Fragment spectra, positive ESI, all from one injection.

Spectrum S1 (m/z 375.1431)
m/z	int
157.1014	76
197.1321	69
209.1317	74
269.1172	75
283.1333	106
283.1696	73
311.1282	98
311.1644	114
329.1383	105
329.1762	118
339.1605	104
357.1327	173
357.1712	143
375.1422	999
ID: Ion formula C20H23O7+; adduct and structure open. May be an in-source fragment. Confidence 0.92. Elutes at 6.5 min.
Fragment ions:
157.1014 = C12H13+
197.1321 = C15H17+
269.1172 = C17H17O3+
283.1333 = C18H19O3+ loss of C2H4O4
311.1282 = C19H19O4+ loss of CH2O2 + H2O
329.1383 = C19H21O5+ loss of CH2O2
357.1327 = C20H21O6+ loss of H2O
375.1422 = C20H23O7+ precursor

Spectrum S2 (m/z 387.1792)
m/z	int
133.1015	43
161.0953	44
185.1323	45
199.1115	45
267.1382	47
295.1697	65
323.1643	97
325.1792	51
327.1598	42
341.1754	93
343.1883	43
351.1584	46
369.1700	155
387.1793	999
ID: Ion formula C22H27O6+; adduct and structure open. Confidence 0.99. Elutes at 7.9 min.
Fragment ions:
133.1015 = C10H13+
161.0953 = C11H13O+
185.1323 = C14H17+
199.1115 = C14H15O+
267.1382 = C18H19O2+
295.1697 = C20H23O2+ loss of C2H4O4
323.1643 = C21H23O3+ loss of CH2O2 + H2O
325.1792 = C21H25O3+ loss of CH2O3
327.1598 = C20H23O4+ loss of C2H4O2
341.1754 = C21H25O4+ loss of CH2O2
351.1584 = C22H23O4+ loss of 2 H2O
369.1700 = C22H25O5+ loss of H2O
387.1793 = C22H27O6+ precursor

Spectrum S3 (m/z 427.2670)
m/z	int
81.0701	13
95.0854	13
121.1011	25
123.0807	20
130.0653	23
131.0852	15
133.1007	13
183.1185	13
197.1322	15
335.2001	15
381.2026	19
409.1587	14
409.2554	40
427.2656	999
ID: Ion C21H40NaO7+, likely [M+Na]+ of C21H40O7; structure open. Likely class: Fatty Acyls. This ion alone may not settle the call. Confidence 0.91. Elutes at 8.7 min.
Fragment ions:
81.0701 = C6H9+
95.0854 = C7H11+
121.1011 = C9H13+
123.0807 = C8H11O+
131.0852 = C10H11+
133.1007 = C10H13+
197.1322 = C15H17+
409.2554 = C21H38NaO6+ loss of H2O
427.2656 = C21H40NaO7+ precursor

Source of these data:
Source given for the study: environmental samples
Instrument: Q Exactive
Material: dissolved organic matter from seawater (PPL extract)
Extract: solid phase extraction (PPL), methanol
Method: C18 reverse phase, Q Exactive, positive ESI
Title: Lab ETNP 2017 and 2018
